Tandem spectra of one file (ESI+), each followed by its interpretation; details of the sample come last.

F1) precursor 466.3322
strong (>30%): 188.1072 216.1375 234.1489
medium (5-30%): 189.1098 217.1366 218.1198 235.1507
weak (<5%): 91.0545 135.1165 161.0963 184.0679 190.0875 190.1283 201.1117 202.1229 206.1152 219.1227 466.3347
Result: Unassigned. It comes off at 9.7 min.

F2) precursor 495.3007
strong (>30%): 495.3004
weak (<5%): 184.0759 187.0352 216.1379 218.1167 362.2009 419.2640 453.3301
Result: No annotation. It comes off at 9.8 min.

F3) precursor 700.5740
strong (>30%): 264.2686 [C18H34N+]
medium (5-30%): 184.0735 252.2682 [C17H34N+] 265.2714 282.2787 [C18H36NO+] 502.4997 [C34H64NO+ loss of C6H14O7] 520.5112 521.5102 599.5056 [C39H67O4+ loss of CH11NO4] 600.5029 682.5623 [C40H76NO7+ loss of H2O]
weak (<5%): 263.2359 283.2848 337.2727 490.5024 503.5038 559.4728 683.5636
Result: Lipid: HexCer 18:1;O2/16:0 (C40H77NO8, [M+H]+). It comes off at 10.5 min.

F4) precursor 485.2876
strong (>30%): 313.2742 [C19H37O3+ loss of C3H9O6P]
medium (5-30%): 98.9838 155.0102 [C3H8O5P+] 173.0206 [C3H10O6P+] 314.2765
weak (<5%): 85.1027 95.0869 104.1076 109.1015 [C8H13+] 123.1158 124.9996 184.0743 239.2355 247.0598 257.2460 315.2830 482.3576 483.3632
Result: Lipid LPG 16:0 (C22H45O9P, [M+H]+), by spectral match. The spectrum gives chain length, not branching or attachment site. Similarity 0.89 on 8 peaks. It comes off at 7.1 min.

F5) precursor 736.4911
strong (>30%): 184.0733 [C5H15NO4P+] 595.4730 [C39H63O4+ loss of C2H8NO4P] 596.4735
medium (5-30%): 121.1009 [C9H13+] 261.2209 [C18H29O+] 304.2646 [C20H34NO+] 335.2582 [C21H35O3+] 597.4802 601.5170 [C39H69O4+ loss of C2H2NO4P]
weak (<5%): 107.0857 109.1009 135.1154 161.1340 243.2102 263.2332 575.5070 598.4913 599.5016
Result: Composition C41H71NO8P+; not identified further. Likely class: Glycerophospholipids. It comes off at 9.7 min.

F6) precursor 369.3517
strong (>30%): 109.1015 [C8H13+] 135.1164 [C10H15+] 147.1165 [C11H15+] 161.1318 [C12H17+] 369.3526 [precursor]
medium (5-30%): 95.0856 [C7H11+] 105.0696 [C8H9+] 107.0857 [C8H11+] 119.0858 [C9H11+] 121.1017 [C9H13+] 123.1170 [C9H15+] 133.1007 [C10H13+] 148.1197 149.1336 159.1174 [C12H15+] 175.1470 201.1650 215.1782
Result: Composition C27H45+; not identified further. Likely class: Steroids and steroid derivatives. It comes off at 11.0 min.

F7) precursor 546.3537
strong (>30%): 487.2803 [C23H45NaO7P+ loss of C3H9N]
medium (5-30%): 104.1067 [C5H14NO+] 133.0852 146.9817 [C2H5NaO4P+] 184.0724 247.2039 291.2325 341.3050 [C21H41O3+] 488.2835 546.3535 [precursor]
weak (<5%): 86.0968 [C5H12N+] 89.0589 121.0638 165.0902 177.1114 342.3076 489.2893 529.3751
Result: Tentative: LPC 18:0 (C26H54NO7P, [M+Na]+). Class: lysophosphatidylcholine. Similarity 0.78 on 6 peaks. It comes off at 7.6 min.

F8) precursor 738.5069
strong (>30%): 597.4877 [C39H65O4+ loss of C2H8NO4P] 598.4910
medium (5-30%): 184.0733 [C5H15NO4P+] 263.2364 [C18H31O+] 599.4941
weak (<5%): 93.0697 95.0857 107.0853 109.1008 121.1009 123.1166 135.1164 149.1327 261.2209 304.2633 306.2787 335.2584 337.2739
Result: Composition C41H73NO8P+; not identified further. Likely class: Glycerophospholipids. It comes off at 10.1 min.

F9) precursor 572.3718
strong (>30%): 184.0735 [C5H15NO4P+]
medium (5-30%): 104.1072 [C5H14NO+] 185.0761 572.3722 [precursor]
weak (<5%): 86.0972 124.9986 186.0755 258.1083 389.2985 554.3588 555.3594 570.3504
Result: LPC 22:4, C30H54NO7P, [M+H]+; lysophosphatidylcholine by its class-specific fragments. Double-bond position and branching are not determined. It comes off at 7.3 min.

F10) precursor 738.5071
strong (>30%): 597.4869 [C39H65O4+ loss of C2H8NO4P] 598.4904
medium (5-30%): 184.0724 [C5H15NO4P+] 313.2742 [C19H37O3+] 314.2775 328.2643 [C22H34NO+] 599.4951
weak (<5%): 95.0863 109.1011 119.0846 121.1019 131.0865 133.1018 145.1013 201.1634 239.2363 [C16H31O+] 359.2587 [C23H35O3+] 367.2849
Result: Composition C41H73NO8P+; not identified further. Likely class: Glycerophospholipids. It comes off at 10.6 min.

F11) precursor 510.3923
strong (>30%): 104.1070 [C5H14NO+] 184.0733 [C5H15NO4P+] 510.3936 [precursor]
medium (5-30%): 86.0965 [C5H12N+] 105.1104 124.9999 [C2H6O4P+] 185.0779
weak (<5%): 60.0832 98.9840 104.0739 166.0632 181.0257 186.0756 202.1240 341.3055 492.3765 507.3215 508.3333
Result: [M+H]+ of LPC O-18:0, C26H56NO6P; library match, given at the level the spectrum supports. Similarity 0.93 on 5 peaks. It comes off at 7.8 min.

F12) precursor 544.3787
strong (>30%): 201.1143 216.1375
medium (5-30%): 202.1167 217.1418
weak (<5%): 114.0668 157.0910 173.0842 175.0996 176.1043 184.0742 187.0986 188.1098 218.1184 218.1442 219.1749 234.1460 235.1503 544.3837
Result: Not annotated. It comes off at 10.0 min.

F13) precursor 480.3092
strong (>30%): 339.2893 [C21H39O3+ loss of C2H8NO4P]
medium (5-30%): 155.0108 [C3H8O5P+] 184.0726 [C5H15NO4P+] 308.2958 [C20H38NO+ loss of C3H9O6P] 313.2754 340.2922
weak (<5%): 95.0854 97.1003 98.9847 [H4O4P+] 104.1068 [C5H14NO+] 124.9998 135.1155 173.0214 216.0591 265.2510 309.2991 341.2960 462.2613
Result: Composition C23H47NO7P+; not identified further. Likely class: Glycerophospholipids. It comes off at 7.1 min.

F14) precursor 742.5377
strong (>30%): 184.0731 [C5H15NO4P+] 601.5187 [C39H69O4+ loss of C2H8NO4P] 602.5229
medium (5-30%): 306.2805 603.5241
weak (<5%): 109.1029 121.1010 123.1193 135.1162 185.0782 263.2373 [C18H31O+] 265.2517 [C18H33O+] 308.2909 337.2737 339.2887 599.4993 600.5037 604.5349
Result: Composition C41H77NO8P+; not identified further. Likely class: Glycerophospholipids. It comes off at 9.4 min.

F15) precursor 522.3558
strong (>30%): 184.0732 [C5H15NO4P+]
medium (5-30%): 104.1071 [C5H14NO+] 124.9994 [C2H6O4P+] 185.0763 522.3567 [precursor]
weak (<5%): 86.0967 105.1104 186.0765 258.1100 339.2896 [C21H39O3+ loss of C5H14NO4P] 504.3449 [C26H51NO6P+ loss of H2O] 505.3499
Result: [M+H]+ of LPC 18:1, C26H52NO7P (rule-based lipid annotation). The chain is known only by its carbons and double bonds. It comes off at 7.2 min.

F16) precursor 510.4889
strong (>30%): 264.2686 [C18H34N+]
medium (5-30%): 252.2689 [C17H34N+] 265.2717 282.2789 [C18H36NO+]
weak (<5%): 216.1395 228.2310 236.2372 253.2708 266.2763 283.2833 474.4634 492.4771
Result: [M+H]+ of Cer 18:1;O2/14:0, C32H63NO3 (rule-based lipid annotation). It comes off at 10.8 min.

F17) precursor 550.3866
strong (>30%): 184.0730 [C5H15NO4P+]
medium (5-30%): 104.1072 [C5H14NO+] 258.1098 [C8H21NO6P+] 550.3871 [precursor]
weak (<5%): 86.0973 124.9995 185.0759 367.3205 369.3356 [C23H45O3+ loss of C5H12NO4P] 532.3782 534.3925
Result: Fragments are those of a lysophosphatidylcholine. Mass fits LPC 20:1, C28H56NO7P, as [M+H]+. It comes off at 7.8 min.

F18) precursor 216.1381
strong (>30%): 145.0887 [C10H11N+•] 172.0759 [C11H10NO+ loss of C3H8] 173.0829 [C11H11NO+•] 186.0915 [C12H12NO+ loss of C2H6] 201.1150 [C13H15NO+•]
medium (5-30%): 144.0817 146.0600 [C9H8NO+ loss of C5H10] 148.0742 157.0878 [C11H11N+•] 158.0961 [C11H12N+ loss of C3H6O] 159.1041 160.0760 [C10H10NO+ loss of C4H8] 174.0884 187.0963 188.1060 [C12H14NO+ loss of C2H4] 202.1212 214.2559 216.1386 [precursor]
Result: Composition C14H18NO+; not identified further. It comes off at 10.5 min.

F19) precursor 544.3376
strong (>30%): 485.2643 [C23H43NaO7P+ loss of C3H9N]
medium (5-30%): 104.1072 [C5H14NO+] 146.9819 [C2H5NaO4P+] 184.0737 339.2888 [C21H39O3+] 486.2683 544.3381 [precursor]
weak (<5%): 86.0970 105.1091 164.9931 340.2935 408.2184 487.2734 504.3473 541.8317
Result: Ion C26H52NNaO7P+, likely [M+Na]+ of C26H52NO7P; structure open. Likely class: Glycerophospholipids. It comes off at 7.2 min.

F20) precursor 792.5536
strong (>30%): 184.0730 [C5H15NO4P+] 651.5356 [C43H71O4+ loss of C2H8NO4P] 652.5380
medium (5-30%): 341.3045 [C21H41O3+] 653.5412
weak (<5%): 95.0855 105.0697 119.0838 123.1166 131.0874 133.1007 185.0780 267.2694 310.3095 354.2802 [C24H36NO+] 385.2752 654.5435 792.5563 [precursor]
Result: Composition C45H79NO8P+; not identified further. It comes off at 10.1 min.

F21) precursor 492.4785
strong (>30%): 264.2687 [C18H34N+]
medium (5-30%): 252.2690 [C17H34N+] 265.2724 282.2789 [C18H36NO+]
weak (<5%): 188.1064 216.1390 218.1180 228.2315 234.1508 236.2400 253.2747 265.2197 266.2744 283.2780 474.4608 478.4982
Result: Fragments are those of a ceramide. Mass fits Cer 18:1;O2/14:0, C32H63NO3, as [M+H-H2O]+. Double-bond positions are not determined. It comes off at 10.8 min.

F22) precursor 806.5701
strong (>30%): 184.0732 [C5H15NO4P+]
medium (5-30%): 146.9817 185.0766 621.4854 745.4747 746.4810 804.5507 806.5685 [precursor]
weak (<5%): 86.0964 125.0003 599.5031 600.5057 622.4881 623.4993 747.4859 803.5475
Result: Ion C46H81NO8P+, likely [M+H]+ of C46H80NO8P; structure open. Likely class: Glycerophospholipids. It comes off at 9.3 min.

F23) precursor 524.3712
strong (>30%): 184.0732 [C5H15NO4P+]
medium (5-30%): 104.1070 [C5H14NO+] 124.9995 [C2H6O4P+] 185.0762 524.3711 [precursor]
weak (<5%): 86.0969 105.1102 258.1094 341.3055 [C21H41O3+ loss of C5H14NO4P] 342.3087 506.3593 [C26H53NO6P+ loss of H2O] 507.3641
Result: Fragments are those of a lysophosphatidylcholine. Mass fits LPC 18:0, C26H54NO7P, as [M+H]+. Branching and the place of the chain on the backbone are not determined. It comes off at 7.6 min.

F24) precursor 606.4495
strong (>30%): 184.0730 [C5H15NO4P+] 606.4500 [precursor]
medium (5-30%): 104.1067 [C5H14NO+] 185.0761 588.4393 [C32H63NO6P+ loss of H2O]
weak (<5%): 86.0962 105.1096 124.9994 219.1745 258.1106 390.3481 423.3832 589.4398 604.4949
Result: [M+H]+ of LPC 24:1, C32H64NO7P (rule-based lipid annotation). It comes off at 9.1 min.

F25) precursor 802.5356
strong (>30%): 184.0734 619.4720 [C41H63O4+ loss of C3H15NNaO4P] 743.4615 [C41H69NaO8P+ loss of C3H9N] 802.5361 [precursor]
medium (5-30%): 146.9809 [C2H5NaO4P+] 597.4875 598.4902 620.4736 621.4737 744.4672 [C41H70NaO8P+•] 745.4705
weak (<5%): 86.0970 185.0777 239.2383 313.2745 [C19H37O3+] 404.3162 423.3426 623.4996
Result: Composition C44H78NNaO8P+; not identified further. It comes off at 9.2 min.

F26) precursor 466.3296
strong (>30%): 294.3164 [C20H40N+ loss of C3H9O6P]
medium (5-30%): 155.0098 [C3H8O5P+] 184.0734 [C5H15NO4P+] 295.3180 312.3264 [C20H42NO+ loss of C3H7O5P] 392.2964 448.3260 463.2988 466.3293 [precursor]
weak (<5%): 200.1426 218.1547 294.2561 313.3321 419.2723
Result: Ion C23H49NO6P+, likely [M+H]+ of C23H48NO6P; structure open. Likely class: Glycerophospholipids. It comes off at 7.8 min.
Chance of each structure for C23H48NO6P [M+H]+: CCCCCCCCC=CCCCCCCCCNCCOP(=O)(O)OCC(O)CO (in silico), p=0.09; not listed, p=0.91

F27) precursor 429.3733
strong (>30%): 165.0910 [C10H13O2+]
medium (5-30%): 137.0960 [C9H13O+] 149.0955 [C10H13O+] 163.1117 [C11H15O+] 164.0826 166.0944 177.0903 [C11H13O2+] 191.1060 [C12H15O2+] 205.1221 [C13H17O2+] 219.1387 [C14H19O2+] 429.3730 [precursor]
weak (<5%): 109.1015 135.0806 175.1111 [C12H15O+] 179.1069 201.1270 233.1530 [C15H21O2+ loss of C14H28] 247.1693
Result: Composition C29H49O2+; not identified further. It comes off at 10.5 min.

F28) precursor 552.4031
strong (>30%): 184.0732 [C5H15NO4P+] 552.4037 [precursor]
medium (5-30%): 104.1071 [C5H14NO+] 185.0764 258.1103 [C8H21NO6P+]
weak (<5%): 86.0970 105.1104 125.0004 186.0768 369.3364 [C23H45O3+ loss of C5H14NO4P] 534.3929 535.3935 550.3881
Result: LPC 20:0, C28H58NO7P, [M+H]+; lysophosphatidylcholine by its class-specific fragments. It comes off at 7.8 min.

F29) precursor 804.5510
strong (>30%): 184.0733 [C5H15NO4P+] 804.5511 [precursor]
medium (5-30%): 146.9814 185.0771 599.5036 [C39H67O4+] 621.4851 622.4880 745.4769 [C43H70O8P+ loss of C3H9N] 746.4785
weak (<5%): 86.0972 465.2393 600.5045 619.4706 623.4920 743.4638 744.4659 747.4844 802.5334
Result: Lipid PC 38:7 (C46H78NO8P, [M+H]+); chains and positions are not fixed. It comes off at 9.4 min.

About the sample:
Source given for the study: food metagenome
Acquired on: maXis
This injection: food category: food_source_complex; extract: ethanol-water (19:1); material: Fish_based_zoo; method: C18 reverse phase UHPLC, ESI positive, Bruker maXis impact HD; setting: solid material, frozen
Data set: GFOP - Food - Beverage - Data set 1
MassIVE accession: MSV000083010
